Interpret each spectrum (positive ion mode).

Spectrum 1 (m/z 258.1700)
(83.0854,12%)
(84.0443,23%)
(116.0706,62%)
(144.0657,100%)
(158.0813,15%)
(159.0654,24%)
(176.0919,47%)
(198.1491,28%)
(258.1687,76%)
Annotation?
Composition C13H24NO4+; not identified further. Class: Carboxylic acids and derivatives. Estimated probability 0.99. Retention 255 s.
Fragment ions: 83.0854 = C6H11+; 84.0443 = C4H6NO+; 116.0706 = C5H10NO2+; 144.0657 = C6H10NO3+; 158.0813 = C7H12NO3+; 159.0654 = C7H11O4+ (C6H13N lost); 176.0919 = C7H14NO4+ (C6H10 lost); 198.1491 = C11H20NO2+ (C2H4O2 lost); 258.1687 = C13H24NO4+ precursor

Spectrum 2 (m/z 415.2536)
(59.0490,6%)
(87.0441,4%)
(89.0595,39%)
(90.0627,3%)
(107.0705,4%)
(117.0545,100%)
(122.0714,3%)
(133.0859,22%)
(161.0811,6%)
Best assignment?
Likely formula C18H38O10 ([M+H]+, ion C18H39O10+). Class: Organooxygen compounds. Estimated probability 0.94. Retention 333 s.
Fragment ions: 59.0490 = C3H7O+; 89.0595 = C4H9O2+; 117.0545 = C5H9O3+; 133.0859 = C6H13O3+; 161.0811 = C7H13O4+
Possible structures for C18H38O10 [M+H]+ (probability): Nonaethylene glycol, OCCOCCOCCOCCOCCOCCOCCOCCOCCO, p=0.30; other, p=0.70

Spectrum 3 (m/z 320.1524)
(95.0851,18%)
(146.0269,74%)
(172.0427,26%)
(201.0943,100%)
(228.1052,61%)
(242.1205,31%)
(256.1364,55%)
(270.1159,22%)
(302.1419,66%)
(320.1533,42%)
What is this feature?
Likely formula C14H25NO5S ([M+H]+, ion C14H26NO5S+). Class: Carboxylic acids and derivatives. Estimated probability 0.94. Retention 455 s.
Fragment ions: 95.0851 = C7H11+; 146.0269 = C5H8NO2S+; 172.0427 = C7H10NO2S+; 201.0943 = C10H17O2S+; 228.1052 = C11H18NO2S+ (C3H8O3 lost); 242.1205 = C12H20NO2S+ (C2H6O3 lost); 256.1364 = C13H22NO2S+ (CH2O2 + H2O lost); 270.1159 = C13H20NO3S+ (CH6O2 lost); 302.1419 = C14H24NO4S+ (H2O lost); 320.1533 = C14H26NO5S+ precursor

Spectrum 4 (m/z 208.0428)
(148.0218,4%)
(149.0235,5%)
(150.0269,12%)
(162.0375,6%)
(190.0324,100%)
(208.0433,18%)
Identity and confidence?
Likely formula C10H9NO2S ([M+H]+, ion C10H10NO2S+). Estimated probability 0.91. Retention 549 s.
Fragment ions: 148.0218 = C8H6NS+ (C2H4O2 lost); 162.0375 = C9H8NS+ (CH2O2 lost); 190.0324 = C10H8NOS+ (H2O lost); 208.0433 = C10H10NO2S+ precursor

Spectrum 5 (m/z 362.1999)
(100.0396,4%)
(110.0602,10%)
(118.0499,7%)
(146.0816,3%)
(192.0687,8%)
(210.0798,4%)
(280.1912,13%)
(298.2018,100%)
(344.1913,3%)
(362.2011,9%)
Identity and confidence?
C17H32NO5S+ fits the precursor and fragments; [M+H]+ of C17H31NO5S. Structure not assigned. Retention 582 s.
Fragment ions: 100.0396 = C4H6NO2+; 110.0602 = C6H8NO+; 118.0499 = C4H8NO3+; 192.0687 = C7H14NO3S+; 210.0798 = C7H16NO4S+; 280.1912 = C16H26NO3+ (CH6O2S lost); 298.2018 = C16H28NO4+ (CH4OS lost); 362.2011 = C17H32NO5S+ precursor

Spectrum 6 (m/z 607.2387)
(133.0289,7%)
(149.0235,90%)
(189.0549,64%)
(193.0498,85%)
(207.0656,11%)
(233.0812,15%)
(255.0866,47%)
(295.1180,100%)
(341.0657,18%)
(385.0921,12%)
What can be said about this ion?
Likely formula C30H38O13 ([M+H]+, ion C30H39O13+). Another ion of the same compound would help confirm this. Estimated probability 0.90. Retention 800 s.
Fragment ions: 133.0289 = C8H5O2+; 149.0235 = C8H5O3+; 189.0549 = C11H9O3+; 193.0498 = C10H9O4+; 207.0656 = C11H11O4+; 233.0812 = C13H13O4+; 255.0866 = C12H15O6+; 295.1180 = C15H19O6+; 341.0657 = C18H13O7+; 385.0921 = C20H17O8+

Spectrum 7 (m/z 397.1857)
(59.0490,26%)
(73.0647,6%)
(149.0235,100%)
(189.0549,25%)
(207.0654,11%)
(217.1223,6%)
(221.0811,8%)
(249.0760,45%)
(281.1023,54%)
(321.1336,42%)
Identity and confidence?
Likely formula C20H28O8 ([M+H]+, ion C20H29O8+). Estimated probability 0.73. Retention 945 s.
Fragment ions: 59.0490 = C3H7O+; 73.0647 = C4H9O+; 149.0235 = C8H5O3+; 189.0549 = C11H9O3+; 207.0654 = C11H11O4+; 217.1223 = C14H17O2+; 221.0811 = C12H13O4+; 249.0760 = C13H13O5+; 281.1023 = C14H17O6+; 321.1336 = C17H21O6+ (C3H8O2 lost)

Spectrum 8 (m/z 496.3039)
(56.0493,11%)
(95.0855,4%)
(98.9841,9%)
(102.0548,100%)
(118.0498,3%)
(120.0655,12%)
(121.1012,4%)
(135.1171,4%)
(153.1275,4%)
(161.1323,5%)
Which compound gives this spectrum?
Composition C23H47NO8P+; not identified further. Estimated probability 0.93. Retention 1198 s.
Fragment ions: 56.0493 = C3H6N+; 95.0855 = C7H11+; 98.9841 = H4O4P+; 102.0548 = C4H8NO2+; 120.0655 = C4H10NO3+; 161.1323 = C12H17+

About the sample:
Source given for the study: environmental samples
Instrument: Q Exactive
Preparation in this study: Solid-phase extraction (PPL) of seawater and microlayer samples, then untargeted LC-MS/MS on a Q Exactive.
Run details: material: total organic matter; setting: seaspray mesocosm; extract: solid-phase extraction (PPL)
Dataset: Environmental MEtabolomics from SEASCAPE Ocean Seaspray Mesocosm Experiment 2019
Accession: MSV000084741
